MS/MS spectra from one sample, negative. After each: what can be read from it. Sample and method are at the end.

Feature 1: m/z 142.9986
add_peak(53.0031, 28) C3HO- loss of C2H2O4;
add_peak(56.9983, 4) C2HO2- loss of C3H2O3;
add_peak(59.0138, 8) C2H3O2- loss of C3O3;
add_peak(65.8841, 3);
add_peak(68.9981, 9) C3HO2- loss of C2H2O3;
add_peak(71.0138, 60) C3H3O2- loss of C2O3;
add_peak(80.9982, 9) C4HO2- loss of CH2O3;
add_peak(85.0295, 4);
add_peak(87.0087, 14) C3H3O3- loss of C2O2;
add_peak(96.9930, 32) C4HO3- loss of CH2O2;
add_peak(111.0086, 4);
add_peak(112.9880, 45) C4HO4- loss of CH2O;
add_peak(115.0036, 7) C4H3O4- loss of CO;
add_peak(124.9880, 78);
add_peak(125.0238, 5);
add_peak(140.9830, 11);
add_peak(142.9986, 100) C5H3O5- precursor
Assignment: Ion formula C5H3O5-; adduct and structure open. Confidence 1.00. Collision energy 27.5.

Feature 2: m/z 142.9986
add_peak(53.0031, 20) C3HO- loss of C2H2O4;
add_peak(59.0137, 7) C2H3O2- loss of C3O3;
add_peak(68.9978, 5) C3HO2- loss of C2H2O3;
add_peak(71.0138, 47) C3H3O2- loss of C2O3;
add_peak(80.9982, 9) C4HO2- loss of CH2O3;
add_peak(85.0296, 4);
add_peak(87.0086, 14) C3H3O3- loss of C2O2;
add_peak(96.9932, 29) C4HO3- loss of CH2O2;
add_peak(112.9880, 40) C4HO4- loss of CH2O;
add_peak(124.9881, 78);
add_peak(140.9825, 10);
add_peak(142.9985, 100) C5H3O5- precursor
Assignment: Ion formula C5H3O5-; adduct and structure open. Confidence 1.00. Collision energy 27.5.

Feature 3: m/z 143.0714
add_peak(59.0137, 2);
add_peak(69.0345, 3);
add_peak(71.0138, 7) C3H3O2- loss of C4H8O;
add_peak(71.0502, 2);
add_peak(72.9930, 75) C2HO3- loss of C5H10;
add_peak(81.0347, 2);
add_peak(83.0139, 2);
add_peak(84.0763, 2);
add_peak(85.0297, 7) C4H5O2- loss of C3H6O;
add_peak(97.0294, 2);
add_peak(97.0658, 56) C6H9O- loss of CH2O2;
add_peak(98.0695, 2);
add_peak(105.8574, 2);
add_peak(125.0242, 4);
add_peak(125.0608, 100) C7H9O2- loss of H2O;
add_peak(126.0642, 7);
add_peak(143.0712, 24) C7H11O3- precursor
Assignment: Ion formula C7H11O3-; adduct and structure open. Confidence 1.00. Collision energy 27.5.

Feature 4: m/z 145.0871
add_peak(69.0346, 2);
add_peak(83.0502, 11) C5H7O- loss of C2H6O2;
add_peak(97.0657, 1);
add_peak(99.0816, 100) C6H11O- loss of CH2O2;
add_peak(100.0849, 5);
add_peak(101.0608, 1);
add_peak(117.0346, 7);
add_peak(127.0764, 3);
add_peak(145.0871, 34) C7H13O3- precursor
Assignment: Ion formula C7H13O3-; adduct and structure open. Confidence 1.00. Collision energy 27.5.

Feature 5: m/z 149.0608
add_peak(59.0138, 11) C2H3O2- loss of C7H6;
add_peak(65.0396, 16) C5H5- loss of C4H4O2;
add_peak(67.0188, 69) C4H3O- loss of C5H6O;
add_peak(69.0346, 86) C4H5O- loss of C5H4O;
add_peak(71.0137, 19) C3H3O2- loss of C6H6;
add_peak(74.1088, 7);
add_peak(87.0083, 7);
add_peak(89.0242, 15);
add_peak(93.0346, 100) C6H5O- loss of C3H4O;
add_peak(95.0502, 12) C6H7O- loss of C3H2O;
add_peak(105.0345, 9) C7H5O- loss of C2H4O;
add_peak(106.0424, 18) C7H6O-•;
add_peak(107.0502, 8) C7H7O- loss of C2H2O;
add_peak(108.0217, 11) C6H4O2-•;
add_peak(119.0501, 56) C8H7O- loss of CH2O;
add_peak(121.0293, 44) C7H5O2- loss of C2H4;
add_peak(121.0660, 44) C8H9O- loss of CO;
add_peak(134.0372, 17) C8H6O2-•;
add_peak(139.0399, 7);
add_peak(147.0452, 41);
add_peak(149.0607, 86) C9H9O2- precursor
Assignment: Ion C9H9O2-, likely [M-H]- of C9H10O2; structure open. Confidence 0.96. Collision energy 27.5.

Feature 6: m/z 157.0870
add_peak(57.0346, 1);
add_peak(59.0138, 24) C2H3O2- loss of C6H10O;
add_peak(67.0553, 3) C5H7- loss of C3H6O3;
add_peak(68.9979, 1);
add_peak(69.0345, 2) C4H5O- loss of C4H8O2;
add_peak(71.0138, 19) C3H3O2- loss of C5H10O;
add_peak(83.0503, 2) C5H7O- loss of C3H6O2;
add_peak(87.0084, 1);
add_peak(93.0711, 2);
add_peak(99.0087, 2) C4H3O3- loss of C4H10;
add_peak(109.0660, 10) C7H9O- loss of CH4O2;
add_peak(111.0818, 7) C7H11O- loss of CH2O2;
add_peak(113.0608, 1);
add_peak(113.0971, 1);
add_peak(121.0660, 2);
add_peak(127.0038, 10);
add_peak(127.0766, 47) C7H11O2- loss of CH2O;
add_peak(128.0806, 2);
add_peak(139.0765, 34) C8H11O2- loss of H2O;
add_peak(140.0798, 2);
add_peak(155.0703, 1);
add_peak(157.0870, 100) C8H13O3- precursor
Assignment: Ion formula C8H13O3-; adduct and structure open. Confidence 1.00. Collision energy 27.5.

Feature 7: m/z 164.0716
add_peak(59.0138, 10);
add_peak(72.0091, 40) C2H2NO2- loss of C7H8;
add_peak(75.0086, 1);
add_peak(91.0554, 2);
add_peak(93.0346, 2);
add_peak(103.0552, 4);
add_peak(118.0665, 1);
add_peak(119.0501, 4) C8H7O- loss of CH3NO;
add_peak(120.0535, 4);
add_peak(121.0295, 17) C7H5O2- loss of C2H5N;
add_peak(135.0450, 1);
add_peak(137.0241, 2);
add_peak(147.0451, 100) C9H7O2- loss of NH3;
add_peak(148.0487, 5);
add_peak(150.0318, 1);
add_peak(161.0245, 1);
add_peak(164.0716, 43) C9H10NO2- precursor
Assignment: [M-H]-, C9H11NO2, NC(Cc1ccccc1)C(=O)O, Phenylalanine [level 2]. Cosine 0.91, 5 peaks. Collision energy 27.5.

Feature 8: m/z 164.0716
add_peak(59.0138, 10);
add_peak(72.0091, 40) C2H2NO2- loss of C7H8;
add_peak(75.0086, 1);
add_peak(91.0554, 2);
add_peak(93.0346, 2);
add_peak(103.0552, 4);
add_peak(118.0665, 1);
add_peak(119.0501, 4) C8H7O- loss of CH3NO;
add_peak(120.0535, 4);
add_peak(121.0295, 17) C7H5O2- loss of C2H5N;
add_peak(135.0450, 1);
add_peak(137.0241, 2);
add_peak(147.0451, 100) C9H7O2- loss of NH3;
add_peak(148.0487, 5);
add_peak(150.0318, 1);
add_peak(161.0245, 1);
add_peak(164.0716, 43) C9H10NO2- precursor
Assignment: Phenylalanine, C9H11NO2, [M-H]-, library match (level 2). SMILES NC(Cc1ccccc1)C(=O)O. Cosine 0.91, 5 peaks. Collision energy 27.5.

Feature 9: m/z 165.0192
add_peak(59.0138, 1);
add_peak(67.0189, 3);
add_peak(68.9983, 2);
add_peak(69.0345, 5);
add_peak(77.0397, 9) C6H5- loss of C2O4;
add_peak(79.0189, 2);
add_peak(83.0138, 12) C4H3O2- loss of C4H2O2;
add_peak(93.0346, 12) C6H5O- loss of C2O3;
add_peak(95.0138, 2);
add_peak(97.0295, 15);
add_peak(109.0295, 7) C6H5O2- loss of C2O2;
add_peak(121.0296, 36) C7H5O2- loss of CO2;
add_peak(122.0332, 1);
add_peak(123.0089, 1);
add_peak(137.0244, 100) C7H5O3- loss of CO;
add_peak(138.0278, 3);
add_peak(150.0321, 2);
add_peak(165.0193, 78) C8H5O4- precursor
Assignment: Ion C8H5O4-, likely [M-H]- of C8H6O4; structure open. Confidence 0.94. Collision energy 27.5.
Structure candidates for C8H6O4 [M-H]-, most likely first: 4,5-dihydroxyphthalaldehyde, O=Cc1cc(O)c(O)cc1C=O: 8%; 2,5-dihydroxybenzene-1,3-dicarbaldehyde, O=Cc1cc(O)cc(C=O)c1O: 8%; something else: 84%

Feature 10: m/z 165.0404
add_peak(55.0187, 2);
add_peak(57.0343, 2);
add_peak(59.0137, 13) C2H3O2-;
add_peak(71.0138, 8) C3H3O2- loss of C2H6O4;
add_peak(72.9931, 12) C2HO3- loss of C3H8O3;
add_peak(73.0294, 2);
add_peak(75.0087, 100) C2H3O3- loss of C3H6O3;
add_peak(76.0122, 2);
add_peak(85.0296, 2);
add_peak(87.0087, 72) C3H3O3- loss of C2H6O3;
add_peak(88.0121, 2);
add_peak(89.0243, 4) C3H5O3- loss of C2H4O3;
add_peak(99.0088, 12) C4H3O3- loss of CH6O3;
add_peak(101.0244, 4) C4H5O3- loss of CH2O2 + H2O;
add_peak(105.0193, 55) C3H5O4- loss of C2H4O2;
add_peak(117.0193, 2);
add_peak(119.0349, 1);
add_peak(121.0298, 1);
add_peak(129.0194, 13) C5H5O4- loss of 2 H2O;
add_peak(135.0297, 1);
add_peak(147.0302, 8) C5H7O5- loss of H2O;
add_peak(165.0404, 58) C5H9O6- precursor
Assignment: Ion formula C5H9O6-; adduct and structure open. Confidence 1.00. Collision energy 27.5.

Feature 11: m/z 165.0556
add_peak(59.0138, 6);
add_peak(72.9931, 37) C2HO3- loss of C7H8;
add_peak(91.0556, 2) C7H7- loss of C2H2O3;
add_peak(93.0347, 1);
add_peak(101.0396, 3);
add_peak(103.0554, 6) C8H7- loss of CH2O3;
add_peak(117.0347, 1);
add_peak(119.0502, 42) C8H7O- loss of CH2O2;
add_peak(120.0536, 1);
add_peak(121.0295, 12);
add_peak(137.0244, 2);
add_peak(147.0452, 100) C9H7O2- loss of H2O;
add_peak(148.0484, 4);
add_peak(150.0323, 1);
add_peak(165.0556, 27) C9H9O3- precursor
Assignment: Level 2: 3-phenyllactic acid | C9H10O3 | [M-H]- | O=C(O)C(O)Cc1ccccc1 The spectrum does not separate it from Tropic acid (O=C(O)C(CO)c1ccccc1). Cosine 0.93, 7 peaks. Collision energy 27.5.

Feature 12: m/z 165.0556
add_peak(59.0138, 100) C2H3O2-;
add_peak(71.0136, 3);
add_peak(72.9930, 5) C2HO3- loss of C7H8;
add_peak(73.0297, 1);
add_peak(75.0087, 39) C2H3O3- loss of C7H6;
add_peak(77.0396, 1);
add_peak(87.0088, 27) C3H3O3- loss of C6H6;
add_peak(89.0244, 1);
add_peak(99.0086, 5) C4H3O3- loss of C5H6;
add_peak(103.1101, 1);
add_peak(105.0193, 23);
add_peak(121.0295, 28) C7H5O2- loss of C2H4O;
add_peak(122.0327, 1);
add_peak(129.0195, 3);
add_peak(137.0237, 1);
add_peak(146.9984, 1);
add_peak(147.0298, 2);
add_peak(165.0549, 4) C9H9O3- precursor
Assignment: Ion formula C9H9O3-; adduct and structure open. Confidence 0.99. Collision energy 27.5.

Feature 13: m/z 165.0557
add_peak(59.0138, 100) C2H3O2-;
add_peak(60.0168, 1);
add_peak(71.0221, 2);
add_peak(121.0296, 9) C7H5O2- loss of C2H4O;
add_peak(137.0238, 1);
add_peak(165.0552, 3) C9H9O3- precursor
Assignment: Ion formula C9H9O3-; adduct and structure open. Confidence 0.99. Collision energy 27.5.

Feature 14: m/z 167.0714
add_peak(59.0137, 2);
add_peak(67.0189, 3);
add_peak(69.0345, 40) C4H5O- loss of C5H6O2;
add_peak(79.0186, 2);
add_peak(93.0346, 2);
add_peak(95.0137, 2);
add_peak(95.0503, 5) C6H7O- loss of C3H4O2;
add_peak(97.0295, 100) C5H5O2- loss of C4H6O;
add_peak(98.0329, 2);
add_peak(105.0345, 2);
add_peak(108.0217, 15) C6H4O2-•;
add_peak(121.0295, 9) C7H5O2- loss of C2H6O;
add_peak(121.0659, 1);
add_peak(123.0090, 2);
add_peak(123.0452, 52) C7H7O2- loss of C2H4O;
add_peak(123.0815, 2);
add_peak(124.0486, 2);
add_peak(125.0247, 3);
add_peak(149.0241, 2);
add_peak(149.0607, 2);
add_peak(152.0115, 21);
add_peak(167.0717, 5) C9H11O3- precursor
Assignment: Ion formula C9H11O3-; adduct and structure open. Confidence 1.00. Collision energy 27.5.

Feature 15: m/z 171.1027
add_peak(97.0659, 1) C6H9O- loss of C3H6O2;
add_peak(99.0815, 1) C6H11O- loss of C3H4O2;
add_peak(123.0816, 1) C8H11O- loss of CH4O2;
add_peak(125.0971, 3) C8H13O- loss of CH2O2;
add_peak(127.0287, 1);
add_peak(127.0765, 12) C7H11O2- loss of C2H4O;
add_peak(127.1129, 6) C8H15O- loss of CO2;
add_peak(130.0873, 1);
add_peak(153.0921, 1) C9H13O2- loss of H2O;
add_peak(171.1026, 100) C9H15O3- precursor
Assignment: Ion formula C9H15O3-; adduct and structure open. Confidence 0.91. Collision energy 27.5.

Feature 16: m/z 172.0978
add_peak(57.0345, 1);
add_peak(58.0297, 1);
add_peak(59.0138, 2);
add_peak(67.0189, 11) C4H3O-;
add_peak(69.0347, 2);
add_peak(71.0138, 3);
add_peak(81.0347, 1);
add_peak(83.0503, 1);
add_peak(93.0345, 43) C6H5O- loss of C2H9NO2;
add_peak(109.0294, 1);
add_peak(111.0086, 1);
add_peak(111.0452, 5) C6H7O2- loss of C2H7NO;
add_peak(128.0798, 1);
add_peak(128.1080, 3);
add_peak(130.0873, 100) C6H12NO2- loss of C2H2O;
add_peak(131.0909, 3);
add_peak(155.0348, 1);
add_peak(172.0975, 11) C8H14NO3- precursor
Assignment: Ion C8H14NO3-, likely [M-H]- of C8H15NO3; structure open. Likely class: Carboxylic acids and derivatives. Confidence 1.00. Collision energy 27.5.
Structure candidates for C8H15NO3 [M-H]-, most likely first: N-acetyl-l-leucine, CC(=O)NC(CC(C)C)C(=O)O: 6%; N-acetyl-d-norleucine, CCCCC(NC(C)=O)C(=O)O: 6%; N-Acetyl-allo-isoleucine, CCC(C)C(NC(C)=O)C(=O)O: 5%; something else: 83%

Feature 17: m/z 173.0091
add_peak(53.0030, 3) C3HO-;
add_peak(55.0187, 8) C3H3O-;
add_peak(57.0343, 4) C3H5O-;
add_peak(59.0137, 8) C2H3O2- acetate or sugar cross-ring ion;
add_peak(67.0189, 14) C4H3O-;
add_peak(68.9981, 3) C3HO2-;
add_peak(71.0138, 100) C3H3O2-;
add_peak(72.9931, 6) C2HO3-;
add_peak(73.0294, 6) C3H5O2- loss of C3O4;
add_peak(80.9979, 3) C4HO2- loss of C2H4O4;
add_peak(83.0138, 9) C4H3O2- loss of C2H2O4;
add_peak(87.0087, 4) C3H3O3- loss of C3H2O3;
add_peak(93.0346, 52);
add_peak(96.9931, 5) C4HO3- loss of C2H4O3;
add_peak(99.0088, 40) C4H3O3- loss of C2H2O3;
add_peak(111.0088, 3) C5H3O3- loss of CH2O3;
add_peak(111.0451, 5);
add_peak(112.9881, 25) C4HO4- (*C1OC(=O)C(=O)C1=O);
add_peak(115.0037, 4) C4H3O4- loss of C2H2O2;
add_peak(124.9881, 40);
add_peak(142.9986, 77) C5H3O5- loss of CH2O;
add_peak(173.0091, 14) C6H5O6- precursor
Assignment: Putatively Dehydroascorbic acid (C6H6O6, [M-H]-): O=C1OC(C(O)CO)C(=O)C1=O. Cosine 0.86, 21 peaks. Collision energy 27.5.

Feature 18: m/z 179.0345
add_peak(59.0138, 4);
add_peak(71.0138, 4) C3H3O2-;
add_peak(73.0293, 2);
add_peak(83.0139, 1);
add_peak(85.0295, 4);
add_peak(87.0087, 18) C3H3O3- loss of C6H4O;
add_peak(89.0244, 1);
add_peak(97.0298, 1);
add_peak(99.0088, 4) C4H3O3- loss of C5H4O;
add_peak(101.0244, 2);
add_peak(107.0501, 4);
add_peak(117.0193, 3);
add_peak(117.0344, 2);
add_peak(125.0246, 2);
add_peak(134.0374, 16) C8H6O2-•;
add_peak(135.0452, 100) C8H7O2- loss of CO2;
add_peak(136.0484, 3);
add_peak(141.0196, 2);
add_peak(159.0300, 1);
add_peak(161.0455, 11);
add_peak(179.0350, 12) C9H7O4- precursor
Assignment: Ion formula C9H7O4-; adduct and structure open. Confidence 1.00. Collision energy 27.5.

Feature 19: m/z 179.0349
add_peak(59.0138, 3);
add_peak(69.0343, 1);
add_peak(71.0138, 5) C3H3O2-;
add_peak(73.0294, 2);
add_peak(83.0139, 1);
add_peak(85.0295, 4);
add_peak(87.0087, 19) C3H3O3- loss of C6H4O;
add_peak(89.0242, 1);
add_peak(97.0294, 2);
add_peak(99.0088, 5) C4H3O3- loss of C5H4O;
add_peak(101.0243, 2);
add_peak(107.0503, 2);
add_peak(117.0193, 3);
add_peak(125.0244, 3);
add_peak(134.0374, 8);
add_peak(135.0452, 100) C8H7O2- loss of CO2;
add_peak(136.0484, 3);
add_peak(141.0189, 1);
add_peak(159.0299, 1);
add_peak(161.0454, 10);
add_peak(179.0350, 14) C9H7O4- precursor
Assignment: Ion formula C9H7O4-; adduct and structure open. Confidence 1.00. Collision energy 27.5.

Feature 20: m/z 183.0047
add_peak(51.0238, 1);
add_peak(59.0138, 4);
add_peak(67.0190, 2) C4H3O-;
add_peak(68.0140, 1) C3H2NO-;
add_peak(68.9980, 1) C3HO2-;
add_peak(69.0346, 11);
add_peak(79.0190, 1) C5H3O-;
add_peak(95.0138, 12) C5H3O2- loss of CN2O3;
add_peak(95.0503, 2);
add_peak(97.0296, 1);
add_peak(109.0171, 1);
add_peak(111.0087, 1);
add_peak(123.0089, 25);
add_peak(124.0166, 1);
add_peak(125.0118, 2);
add_peak(137.0120, 2);
add_peak(139.0032, 1);
add_peak(139.0765, 1);
add_peak(140.0116, 1);
add_peak(153.0068, 23);
add_peak(168.0060, 2);
add_peak(183.0047, 100) C6H3N2O5- precursor
Assignment: Formula C6H4N2O5, ion [M-H]-. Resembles 2,4-Dinitrophenol (c1cc([N+](=O)[O-])cc([N+](=O)[O-])c1O) but not peak for peak; possibly an isomer. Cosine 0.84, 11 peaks. Collision energy 27.5.

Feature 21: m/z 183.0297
add_peak(55.0188, 5) C3H3O-;
add_peak(59.0137, 1);
add_peak(69.0346, 8) C4H5O-;
add_peak(71.0502, 28);
add_peak(83.0138, 2);
add_peak(93.0345, 1);
add_peak(95.0502, 44) C6H7O- loss of C2O4;
add_peak(97.0295, 64) C5H5O2- loss of C3H2O3;
add_peak(98.0330, 1);
add_peak(115.0401, 19);
add_peak(123.0087, 1);
add_peak(124.0166, 2);
add_peak(137.0242, 1);
add_peak(139.0401, 100) C7H7O3- loss of CO2;
add_peak(140.0435, 3);
add_peak(165.0194, 4) C8H5O4- loss of H2O;
add_peak(183.0298, 28) C8H7O5- precursor
Assignment: Ion C8H7O5-, likely [M-H]- of C8H8O5; structure open. Confidence 0.99. Collision energy 27.5.
Structure candidates for C8H8O5 [M-H]-, most likely first: 2,4,6-trihydroxy-3-methylbenzoic acid, Cc1c(O)cc(O)c(C(=O)O)c1O: 47%; 2-(4-hydroxy-2-methyl-6-oxopyran-3-yl)acetic acid, Cc1oc(=O)cc(O)c1CC(=O)O: 3%; something else: 50%

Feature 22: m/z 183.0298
add_peak(59.0138, 2);
add_peak(65.0031, 1);
add_peak(67.0188, 1);
add_peak(68.9980, 1);
add_peak(69.0346, 15);
add_peak(71.0138, 1);
add_peak(72.9930, 1);
add_peak(82.0059, 1);
add_peak(83.0139, 1);
add_peak(95.0501, 3);
add_peak(99.0089, 1);
add_peak(110.0011, 1);
add_peak(111.0088, 9) C5H3O3- loss of C3H4O2;
add_peak(123.0086, 1);
add_peak(124.0166, 11) C6H4O3-•;
add_peak(127.0037, 3) C5H3O4- loss of C3H4O;
add_peak(136.9881, 6);
add_peak(139.0036, 9);
add_peak(140.0116, 14) C6H4O4-•;
add_peak(154.9981, 1);
add_peak(168.0064, 17) C7H4O5-•;
add_peak(183.0297, 100) C8H7O5- precursor
Assignment: Formula C8H8O5, ion [M-H]-. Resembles Methylgallate (COC(=O)c1cc(O)c(O)c(O)c1) but not peak for peak; possibly an isomer. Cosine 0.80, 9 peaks. Collision energy 27.5.

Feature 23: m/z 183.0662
add_peak(59.0138, 14) C2H3O2-;
add_peak(67.0189, 2);
add_peak(69.0345, 100) C4H5O-;
add_peak(70.0379, 1);
add_peak(95.0502, 20) C6H7O- loss of C3H4O3;
add_peak(121.0658, 1);
add_peak(123.0453, 2);
add_peak(124.0165, 1);
add_peak(139.0401, 1);
add_peak(139.0765, 2);
add_peak(140.0117, 1);
add_peak(168.0064, 2)
Assignment: Ion C9H11O4-, likely [M-H]- of C9H12O4; structure open. Confidence 0.96. Collision energy 27.5.
Structure candidates for C9H12O4 [M-H]-, most likely first: 4-Formyl-3-(formylmethyl)-4-hexenoic acid, CC=C(C=O)C(CC=O)CC(=O)O: 16%; O=CCC1CC2CC(CC(=O)O2)O1: 12%; something else: 72%

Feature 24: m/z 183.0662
add_peak(59.0138, 16) C2H3O2-;
add_peak(67.0188, 1);
add_peak(69.0345, 100) C4H5O-;
add_peak(70.0378, 2);
add_peak(95.0502, 20) C6H7O- loss of C3H4O3;
add_peak(123.0453, 2);
add_peak(139.0400, 1);
add_peak(139.0767, 2)
Assignment: Ion C9H11O4-, likely [M-H]- of C9H12O4; structure open. Confidence 0.96. Collision energy 27.5.
Structure candidates for C9H12O4 [M-H]-, most likely first: 4-Formyl-3-(formylmethyl)-4-hexenoic acid, CC=C(C=O)C(CC=O)CC(=O)O: 16%; O=CCC1CC2CC(CC(=O)O2)O1: 12%; something else: 72%

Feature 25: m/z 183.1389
add_peak(59.0137, 2) C2H3O2-;
add_peak(69.0345, 8) C4H5O-;
add_peak(95.0139, 1);
add_peak(95.0502, 1) C6H7O- loss of C5H12O;
add_peak(111.0085, 1);
add_peak(114.1222, 1);
add_peak(124.0166, 1);
add_peak(136.9882, 1);
add_peak(139.0034, 1);
add_peak(139.0761, 1) C8H11O2- loss of C3H8;
add_peak(140.0121, 1);
add_peak(168.0064, 1);
add_peak(183.1389, 100) C11H19O2- precursor
Assignment: Ion C11H19O2-, likely [M-H]- of C11H20O2; structure open. Confidence 0.92. Collision energy 27.5.

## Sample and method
Source given for the study: Nyssa sinensis
Acquired on: Q Exactive
Study: Reference metabolome of Nyssa sinensis, several tissues, redundant spectra removed
